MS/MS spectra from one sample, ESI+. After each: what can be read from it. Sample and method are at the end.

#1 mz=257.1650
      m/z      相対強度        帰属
   68.050      0.08  C4H6N+
   70.066      0.42  C4H8N+
   72.081      0.03
   86.097      0.04
   91.054      0.09   C7H7+
   99.044      0.04
  117.070      0.04   C9H9+
  119.049      0.17  C8H7O+
  123.081      0.07 C8H11O+
  132.081      0.09 C9H10N+
  137.096      0.07 C9H13O+
  143.118      0.14 C7H15N2O+
  160.112      1.00 C11H14N+
  161.116      0.08
  179.106      0.04
  183.102      0.04
  188.107      0.10 C12H14NO+
  193.123      0.05
  239.155      0.06 C16H19N2+
  240.139      0.04 C16H18NO+
  241.097      0.04
  257.164      0.49 C16H21N2O+ (precursor)
Assignment: The ion is C16H21N2O+. Eluted at 3.1 min.

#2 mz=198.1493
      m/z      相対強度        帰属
   69.070      0.18   C5H9+
   72.081      0.16 C4H10N+
   81.070      0.22   C6H9+
   86.097      0.15 C5H12N+
   93.070      0.14   C7H9+
   95.086      0.22  C7H11+
   97.065      0.22  C6H9O+
   99.092      0.20
  107.086      0.14  C8H11+
  121.102      0.22  C9H13+
  123.081      0.27 C8H11O+
  124.076      0.17 C7H10NO+
  135.117      0.26 C10H15+
  137.096      0.19 C9H13O+
  139.076      0.21 C8H11O2+
  152.144      0.24 C10H18N+
  153.128      0.13 C10H17O+
  166.123      0.16 C10H16NO+
  180.102      0.12
  180.139      0.38 C11H18NO+
  181.101      0.19
  198.149      1.00 C11H20NO2+ (precursor)
Assignment: The ion is C11H20NO2+. Eluted at 3.3 min.

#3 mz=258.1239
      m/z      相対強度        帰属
   70.065      0.05  C4H8N+
   72.081      0.03
   91.054      0.02
   94.065      0.02
   97.065      0.02
  108.081      0.06 C7H10N+
  113.060      0.02
  120.081      0.03
  123.081      0.04
  177.128      0.02
  186.092      0.02
  187.087      1.00 C11H11N2O+
  188.090      0.06
  195.139      0.02
  200.107      0.03
  212.108      0.02
  213.103      0.20 C13H13N2O+
  240.138      0.02
  241.098      0.04
  241.136      0.02
  241.170      0.02
  258.125      0.64 C14H16N3O2+ (precursor)
Assignment: C14H16N3O2+; most likely C14H15N3O2 as [M+H]+. No structure assigned. Eluted at 3.4 min.

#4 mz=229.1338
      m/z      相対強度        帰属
   80.050      0.09  C5H6N+
   81.070      0.08   C6H9+
   85.065      0.06  C5H9O+
   86.097      0.33 C5H12N+
   91.054      0.07   C7H7+
  105.070      0.26   C8H9+
  109.065      0.19  C7H9O+
  113.060      0.13
  122.097      0.13 C8H12N+
  123.081      0.10 C8H11O+
  123.117      0.05
  125.071      0.07 C6H9N2O+
  135.081      0.15 C9H11O+
  147.117      0.07 C11H15+
  151.112      0.08 C10H15O+
  165.128      0.08
  175.111      0.05 C12H15O+
  184.112      0.08 C13H14N+
  193.123      0.15
  210.150      0.05
  212.107      0.07 C14H14NO+
  229.135      1.00 C14H17N2O+ (precursor)
Assignment: C14H17N2O+; most likely C14H16N2O as [M+H]+. No structure assigned. Eluted at 3.6 min.

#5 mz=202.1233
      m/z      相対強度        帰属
   72.081      0.49 C4H10N+
   85.065      0.04  C5H9O+
   91.055      0.25   C7H7+
  105.070      0.11   C8H9+
  109.065      0.09  C7H9O+
  109.101      0.05  C8H13+
  110.060      0.05 C6H8NO+
  111.068      0.06
  123.117      0.46
  124.076      0.06 C7H10NO+
  131.049      0.09  C9H7O+
  143.086      0.06 C11H11+
  145.102      0.08 C11H13+
  149.133      0.05
  157.101      0.06 C12H13+
  162.128      0.04
  167.144      0.20
  168.147      0.07
  169.086      0.08
  177.959      0.04
  184.111      0.04
  202.123      1.00 C13H16NO+ (precursor)
Assignment: Ion formula probably C13H16NO+. Eluted at 3.9 min.

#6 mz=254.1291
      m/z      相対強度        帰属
   68.050      0.02  C4H6N+
   87.081      0.02 C5H11O+
   91.055      0.03   C7H7+
   95.085      0.03  C7H11+
   97.065      0.04  C6H9O+
   99.081      0.08 C6H11O+
  109.076      0.04 C6H9N2+
  109.102      0.04
  113.060      0.09
  115.076      0.02
  123.055      0.02 C6H7N2O+
  123.081      0.12 C8H11O+
  137.096      0.03 C9H13O+
  139.076      0.02
  141.091      0.10
  144.081      0.03 C10H10N+
  163.076      0.02
  177.128      0.02
  179.107      0.04
  187.087      0.12 C11H11N2O+
  236.108      0.03
  254.130      1.00 C15H16N3O+ (precursor)
Assignment: The ion is C15H16N3O+. Another ion of the same compound would help confirm this. Eluted at 4.0 min.

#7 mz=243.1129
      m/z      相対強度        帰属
   91.054      0.04
   94.029      1.00 C5H4NO+
   94.065      0.01
   95.032      0.03
   97.065      0.02
  105.070      0.12   C8H9+
  107.086      0.01
  111.056      0.04
  121.102      0.01
  122.097      0.01
  123.081      0.01
  131.050      0.01
  133.065      0.02
  150.092      0.21 C9H12NO+
  151.096      0.01
  169.087      0.02
  184.113      0.02
  198.129      0.01
  226.181      0.02
  243.117      0.02
Assignment: The ion is C14H15N2O2+. Eluted at 4.0 min.

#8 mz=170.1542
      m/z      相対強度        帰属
   57.070      0.11   C4H9+
   69.070      0.09   C5H9+
   71.086      0.10  C5H11+
   72.045      0.07 C3H6NO+
   72.081      0.05 C4H10N+
   88.112      0.06 C5H14N+
   89.071      0.06
  100.088      0.06
  100.112      1.00 C6H14N+
  101.116      0.08
  102.092      0.92 C5H12NO+
  107.086      0.07  C8H11+
  109.101      0.11  C8H13+
  111.081      0.22 C7H11O+
  112.084      0.06
  113.060      0.14
  116.107      0.19 C6H14NO+
  120.128      0.06
  125.097      0.16 C8H13O+
  125.989      0.06
  128.144      0.09 C8H18N+
  155.086      0.08
Assignment: The ion is C10H20NO+. Eluted at 4.0 min.

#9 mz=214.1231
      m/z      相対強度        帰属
   84.045      0.03 C4H6NO+
   91.054      0.04   C7H7+
   95.086      0.03  C7H11+
   96.044      0.09 C5H6NO+
   97.065      0.04  C6H9O+
   99.895      0.02
  109.065      0.02  C7H9O+
  109.101      0.02  C8H13+
  121.101      0.03  C9H13+
  123.068      0.05 C7H9NO+•
  123.080      0.05 C8H11O+
  130.066      0.02  C9H8N+
  131.085      0.02 C10H11+
  136.076      0.14 C8H10NO+
  137.096      0.06 C9H13O+
  172.075      0.02
  172.112      0.03 C12H14N+
  186.128      0.04 C13H16N+
  214.123      1.00 C14H16NO+ (precursor)
Assignment: The ion is C14H16NO+. Eluted at 4.1 min.

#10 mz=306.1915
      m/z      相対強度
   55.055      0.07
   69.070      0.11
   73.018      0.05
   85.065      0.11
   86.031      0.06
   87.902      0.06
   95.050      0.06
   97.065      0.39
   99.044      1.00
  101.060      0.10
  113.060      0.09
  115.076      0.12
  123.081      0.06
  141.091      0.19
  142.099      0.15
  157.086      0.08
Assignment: Not annotated. Eluted at 4.3 min.

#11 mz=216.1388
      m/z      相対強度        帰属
   91.054      0.04   C7H7+
   97.065      0.03  C6H9O+
  105.070      0.04   C8H9+
  121.101      0.02  C9H13+
  123.081      0.04 C8H11O+
  129.069      0.02  C10H9+
  131.049      0.03  C9H7O+
  131.085      0.03 C10H11+
  138.092      0.03 C8H12NO+
  143.086      0.02 C11H11+
  145.065      0.02 C10H9O+
  146.059      0.02 C9H8NO+
  157.101      0.04 C12H13+
  160.075      0.03 C10H10NO+
  171.116      0.05 C13H15+
  174.091      0.03 C11H12NO+
  174.127      0.03
  175.086      0.02
  181.122      0.04
  189.138      0.03
  198.126      0.03
  216.138      1.00 C14H18NO+ (precursor)
Assignment: The ion is C14H18NO+. Eluted at 4.3 min.

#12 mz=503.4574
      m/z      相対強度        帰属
   58.066      0.10  C3H8N+
   81.070      0.07   C6H9+
   95.086      0.02
   97.065      0.03
   99.044      0.03
  107.967      0.04
  123.081      0.03
  123.117      1.00  C9H15+
  124.120      0.04
  148.068      0.02
  156.991      0.02
  170.887      0.02
  184.890      0.05
  295.193      0.02
  364.322      0.25 C23H42NO2+
  365.324      0.05
  430.368      0.95 C28H48NO2+
  431.372      0.12
  454.001      0.03
  503.458      0.29 C32H59N2O2+ (precursor)
Assignment: C32H59N2O2+ fits the precursor and fragments; [M+H]+ of C32H58N2O2. Structure not assigned. Eluted at 7.2 min.

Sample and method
Species: Homo sapiens
Acquired on: Q Exactive
Treatment: hydrogen peroxide bleaching
Method: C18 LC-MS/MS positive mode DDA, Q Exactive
Material: tooth crown (enamel and dentin)
Study: phase 3 300 human teeth samples
Repository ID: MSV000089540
